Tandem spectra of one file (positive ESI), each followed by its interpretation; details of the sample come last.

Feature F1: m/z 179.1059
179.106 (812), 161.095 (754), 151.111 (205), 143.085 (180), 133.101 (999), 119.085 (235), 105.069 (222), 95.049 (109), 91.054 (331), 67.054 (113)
Composition C11H15O2+; not identified further. Retention 7.4 min.
Assigned peaks: 67.054 C5H7+; 91.054 C7H7+ (C4H8O2 lost); 95.049 C6H7O+ (C5H8O lost); 105.069 C8H9+ (C3H6O2 lost); 119.085 C9H11+ (C2H4O2 lost); 133.101 C10H13+ (CH2O2 lost); 143.085 C11H11+ (2 H2O lost); 151.111 C10H15O+ (CO lost); 161.095 C11H13O+ (H2O lost); 179.106 C11H15O2+ (precursor)

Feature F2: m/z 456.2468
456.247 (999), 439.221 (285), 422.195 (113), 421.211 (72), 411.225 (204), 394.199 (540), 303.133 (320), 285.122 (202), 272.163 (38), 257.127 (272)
Composition C25H34N3O5+; not identified further. Retention 7.4 min.
Assigned peaks: 257.127 C15H17N2O2+; 272.163 C17H22NO2+; 285.122 C16H17N2O3+; 303.133 C16H19N2O4+; 394.199 C24H28NO4+ (CH6N2O lost); 411.225 C24H31N2O4+ (CH3NO lost); 421.211 C25H29N2O4+ (H2O + NH3 lost); 439.221 C25H31N2O5+ (NH3 lost); 456.247 C25H34N3O5+ (precursor)

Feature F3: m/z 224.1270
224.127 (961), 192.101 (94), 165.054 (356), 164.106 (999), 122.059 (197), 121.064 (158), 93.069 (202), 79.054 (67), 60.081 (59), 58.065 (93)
Composition C12H18NO3+; not identified further. Retention 7.4 min.
Assigned peaks: 58.065 C3H8N+; 60.081 C3H10N+; 79.054 C6H7+; 93.069 C7H9+; 121.064 C8H9O+; 122.059 C7H8NO+; 164.106 C10H14NO+ (C2H4O2 lost); 165.054 C9H9O3+ (C3H9N lost); 192.101 C11H14NO2+ (CH4O lost); 224.127 C12H18NO3+ (precursor)

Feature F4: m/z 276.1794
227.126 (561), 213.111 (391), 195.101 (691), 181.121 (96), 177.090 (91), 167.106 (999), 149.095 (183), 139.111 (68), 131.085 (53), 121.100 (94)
Composition C13H26NO5+; not identified further. Retention 7.5 min.
Assigned peaks: 121.100 C9H13+; 131.085 C10H11+; 139.111 C9H15O+; 149.095 C10H13O+; 167.106 C10H15O2+; 177.090 C11H13O2+ (C2H13NO3 lost); 181.121 C11H17O2+ (C2H9NO3 lost); 195.101 C11H15O3+ (C2H11NO2 lost); 213.111 C11H17O4+ (C2H9NO lost); 227.126 C12H19O4+ (CH7NO lost)

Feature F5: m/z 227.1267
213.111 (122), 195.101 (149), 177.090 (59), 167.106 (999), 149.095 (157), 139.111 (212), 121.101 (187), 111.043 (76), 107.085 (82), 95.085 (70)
C12H19O4+; most likely C12H18O4 as [M+H]+. No structure assigned. Retention 7.5 min.
Assigned peaks: 95.085 C7H11+; 107.085 C8H11+; 111.043 C6H7O2+; 121.101 C9H13+; 139.111 C9H15O+ (C3H4O3 lost); 149.095 C10H13O+ (C2H6O3 lost); 167.106 C10H15O2+ (C2H4O2 lost); 177.090 C11H13O2+ (CH6O2 lost); 195.101 C11H15O3+ (CH4O lost); 213.111 C11H17O4+ (CH2 lost)

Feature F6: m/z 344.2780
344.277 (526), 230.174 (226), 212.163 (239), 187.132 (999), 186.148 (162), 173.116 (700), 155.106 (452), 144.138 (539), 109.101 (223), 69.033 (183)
Tentative composition C19H38NO4+. Retention 7.5 min.
Assigned peaks: 69.033 C4H5O+; 109.101 C8H13+; 144.138 C8H18NO+; 155.106 C9H15O2+; 173.116 C9H17O3+; 186.148 C10H20NO2+; 187.132 C10H19O3+; 212.163 C12H22NO2+; 230.174 C12H24NO3+; 344.277 C19H38NO4+ (precursor)

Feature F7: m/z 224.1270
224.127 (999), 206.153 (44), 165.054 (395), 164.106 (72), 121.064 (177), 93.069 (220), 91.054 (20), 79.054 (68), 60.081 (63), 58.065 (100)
Composition C12H18NO3+; not identified further. Retention 7.5 min.
Assigned peaks: 58.065 C3H8N+; 60.081 C3H10N+; 79.054 C6H7+; 91.054 C7H7+; 93.069 C7H9+; 121.064 C8H9O+; 164.106 C10H14NO+ (C2H4O2 lost); 165.054 C9H9O3+ (C3H9N lost); 224.127 C12H18NO3+ (precursor)

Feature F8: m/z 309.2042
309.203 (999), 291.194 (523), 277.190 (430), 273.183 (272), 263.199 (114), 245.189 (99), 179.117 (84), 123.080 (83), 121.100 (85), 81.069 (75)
Composition C18H29O4+; not identified further. Retention 7.6 min.
Assigned peaks: 81.069 C6H9+; 121.100 C9H13+; 123.080 C8H11O+; 245.189 C17H25O+ (CH2O2 + H2O lost); 263.199 C17H27O2+ (CH2O2 lost); 273.183 C18H25O2+ (2 H2O lost); 291.194 C18H27O3+ (H2O lost); 309.203 C18H29O4+ (precursor)

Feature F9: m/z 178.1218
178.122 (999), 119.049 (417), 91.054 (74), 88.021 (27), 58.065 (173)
Composition C11H16NO+; not identified further. Retention 7.6 min.
Assigned peaks: 58.065 C3H8N+; 91.054 C7H7+ (C4H9NO lost); 119.049 C8H7O+ (C3H9N lost); 178.122 C11H16NO+ (precursor)
Chance of each structure for C11H16NO [M]+: (3-formylphenyl)methyl-trimethylazanium, C[N+](C)(C)Cc1cccc(C=O)c1, p=0.18; (2-formylphenyl)methyl-trimethylazanium, C[N+](C)(C)Cc1ccccc1C=O, p=0.18; trimethyl(phenacyl)azanium, C[N+](C)(C)CC(=O)c1ccccc1, p=0.16; (4-formylphenyl)methyl-trimethylazanium, C[N+](C)(C)Cc1ccc(C=O)cc1, p=0.04; not listed, p=0.44

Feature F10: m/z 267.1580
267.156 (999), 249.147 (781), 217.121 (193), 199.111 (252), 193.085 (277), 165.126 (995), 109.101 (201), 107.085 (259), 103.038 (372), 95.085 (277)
Composition C15H23O4+; not identified further. Retention 7.6 min.
Assigned peaks: 95.085 C7H11+; 103.038 C4H7O3+; 107.085 C8H11+; 109.101 C8H13+; 165.126 C11H17O+; 193.085 C11H13O3+ (C4H10O lost); 199.111 C14H15O+ (CH8O3 lost); 217.121 C14H17O2+ (CH6O2 lost); 249.147 C15H21O3+ (H2O lost); 267.156 C15H23O4+ (precursor)

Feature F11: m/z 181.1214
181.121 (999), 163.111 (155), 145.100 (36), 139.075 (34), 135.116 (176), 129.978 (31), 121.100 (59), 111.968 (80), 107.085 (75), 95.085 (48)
Composition C11H17O2+; not identified further. Retention 7.6 min.
Assigned peaks: 95.085 C7H11+ (C4H6O2 lost); 107.085 C8H11+ (C3H6O2 lost); 121.100 C9H13+ (C2H4O2 lost); 135.116 C10H15+ (CH2O2 lost); 139.075 C8H11O2+ (C3H6 lost); 145.100 C11H13+ (2 H2O lost); 163.111 C11H15O+ (H2O lost); 181.121 C11H17O2+ (precursor)
Chance of each structure for C11H16O2 [M+H]+: Dihydroactinidiolide, CC1(C)CCCC2(C)OC(=O)C=C12, p=0.34; not listed, p=0.66

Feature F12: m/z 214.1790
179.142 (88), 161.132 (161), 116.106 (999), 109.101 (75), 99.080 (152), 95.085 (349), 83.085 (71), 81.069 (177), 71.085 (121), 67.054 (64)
Composition C12H24NO2+; not identified further. Retention 7.6 min.
Assigned peaks: 67.054 C5H7+; 71.085 C5H11+; 81.069 C6H9+; 83.085 C6H11+; 95.085 C7H11+; 99.080 C6H11O+; 109.101 C8H13+; 116.106 C6H14NO+ (C6H10O lost); 161.132 C12H17+ (2 H2O + NH3 lost); 179.142 C12H19O+ (H2O + NH3 lost)

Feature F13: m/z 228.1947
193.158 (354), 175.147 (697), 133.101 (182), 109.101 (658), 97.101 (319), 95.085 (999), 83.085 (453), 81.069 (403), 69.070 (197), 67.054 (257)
Composition C13H26NO2+; not identified further. Class: Fatty Acyls. Retention 7.6 min.
Assigned peaks: 67.054 C5H7+; 69.070 C5H9+; 81.069 C6H9+; 83.085 C6H11+; 95.085 C7H11+; 97.101 C7H13+; 109.101 C8H13+; 133.101 C10H13+ (C3H13NO2 lost); 175.147 C13H19+ (2 H2O + NH3 lost); 193.158 C13H21O+ (H2O + NH3 lost)

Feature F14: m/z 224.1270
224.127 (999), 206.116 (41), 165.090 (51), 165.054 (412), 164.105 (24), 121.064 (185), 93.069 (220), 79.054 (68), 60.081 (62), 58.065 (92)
Composition C12H18NO3+; not identified further. Retention 7.6 min.
Assigned peaks: 58.065 C3H8N+; 60.081 C3H10N+; 79.054 C6H7+; 93.069 C7H9+; 121.064 C8H9O+; 164.105 C10H14NO+ (C2H4O2 lost); 165.054 C9H9O3+ (C3H9N lost); 165.090 C10H13O2+ (C2H5NO lost); 206.116 C12H16NO2+ (H2O lost); 224.127 C12H18NO3+ (precursor)

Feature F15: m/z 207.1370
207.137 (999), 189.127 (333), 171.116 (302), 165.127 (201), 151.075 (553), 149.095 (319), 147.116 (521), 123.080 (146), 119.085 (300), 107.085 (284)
Composition C13H19O2+; not identified further. Retention 7.7 min.
Assigned peaks: 107.085 C8H11+; 119.085 C9H11+ (C4H8O2 lost); 123.080 C8H11O+ (C5H8O lost); 147.116 C11H15+ (C2H4O2 lost); 149.095 C10H13O+ (C3H6O lost); 151.075 C9H11O2+ (C4H8 lost); 165.127 C11H17O+ (C2H2O lost); 171.116 C13H15+ (2 H2O lost); 189.127 C13H17O+ (H2O lost); 207.137 C13H19O2+ (precursor)

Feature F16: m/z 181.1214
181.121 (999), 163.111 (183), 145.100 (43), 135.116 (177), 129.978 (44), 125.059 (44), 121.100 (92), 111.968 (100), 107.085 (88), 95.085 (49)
Composition C11H17O2+; not identified further. Retention 7.7 min.
Assigned peaks: 95.085 C7H11+ (C4H6O2 lost); 107.085 C8H11+ (C3H6O2 lost); 121.100 C9H13+ (C2H4O2 lost); 125.059 C7H9O2+ (C4H8 lost); 135.116 C10H15+ (CH2O2 lost); 145.100 C11H13+ (2 H2O lost); 163.111 C11H15O+ (H2O lost); 181.121 C11H17O2+ (precursor)
Chance of each structure for C11H16O2 [M+H]+: Dihydroactinidiolide, CC1(C)CCCC2(C)OC(=O)C=C12, p=0.34; not listed, p=0.66

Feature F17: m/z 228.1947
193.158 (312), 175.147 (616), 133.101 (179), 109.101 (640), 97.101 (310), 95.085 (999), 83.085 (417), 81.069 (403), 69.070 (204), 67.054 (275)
Composition C13H26NO2+; not identified further. Class: Fatty Acyls. Retention 7.7 min.
Assigned peaks: 67.054 C5H7+; 69.070 C5H9+; 81.069 C6H9+; 83.085 C6H11+; 95.085 C7H11+; 97.101 C7H13+; 109.101 C8H13+; 133.101 C10H13+ (C3H13NO2 lost); 175.147 C13H19+ (2 H2O + NH3 lost); 193.158 C13H21O+ (H2O + NH3 lost)

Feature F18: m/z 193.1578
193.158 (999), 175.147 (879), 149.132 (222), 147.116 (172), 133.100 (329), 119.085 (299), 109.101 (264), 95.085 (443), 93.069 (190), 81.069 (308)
Level 3: related to the [M+H-2H2O]+ ion of 12-Hydroxy lauric acid, O=C(O)CCCCCCCCCCCO, with +C (+12.0000 Da). 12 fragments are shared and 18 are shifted. That gives C13H21O+. May be an in-source fragment of F17. Retention 7.7 min.
Assigned peaks: 81.069 C6H9+; 93.069 C7H9+; 95.085 C7H11+ (C6H10O lost); 109.101 C8H13+ (C5H8O lost); 119.085 C9H11+ (C4H10O lost); 133.100 C10H13+ (C3H8O lost); 147.116 C11H15+ (C2H6O lost); 149.132 C11H17+ (C2H4O lost); 175.147 C13H19+ (H2O lost); 193.158 C13H21O+ (precursor)

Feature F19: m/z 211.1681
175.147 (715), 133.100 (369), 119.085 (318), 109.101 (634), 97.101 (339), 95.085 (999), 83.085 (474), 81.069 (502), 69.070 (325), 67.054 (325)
Composition C13H23O2+; not identified further. Retention 7.7 min.
Assigned peaks: 67.054 C5H7+; 69.070 C5H9+; 81.069 C6H9+; 83.085 C6H11+; 95.085 C7H11+; 97.101 C7H13+; 109.101 C8H13+; 133.100 C10H13+ (C3H10O2 lost); 175.147 C13H19+ (2 H2O lost)

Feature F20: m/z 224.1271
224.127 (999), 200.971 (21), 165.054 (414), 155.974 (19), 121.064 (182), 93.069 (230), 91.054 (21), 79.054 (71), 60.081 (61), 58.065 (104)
Composition C12H18NO3+; not identified further. Retention 7.7 min.
Assigned peaks: 58.065 C3H8N+; 60.081 C3H10N+; 79.054 C6H7+; 91.054 C7H7+; 93.069 C7H9+; 121.064 C8H9O+; 165.054 C9H9O3+ (C3H9N lost); 224.127 C12H18NO3+ (precursor)

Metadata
Listed for the study as a whole: environmental samples, Synechococcus
MS platform: Q Exactive Plus
Preparation in this study: Solid-phase extraction (PPL) of marine DOM; reversed-phase LC-MS/MS, positive mode, Q Exactive Plus.
This injection: material: algal extract; method: positive mode MS2, Q Exactive Plus
Title: DOM Inter-Laboratory-LCMS-2021-Lab030
Repository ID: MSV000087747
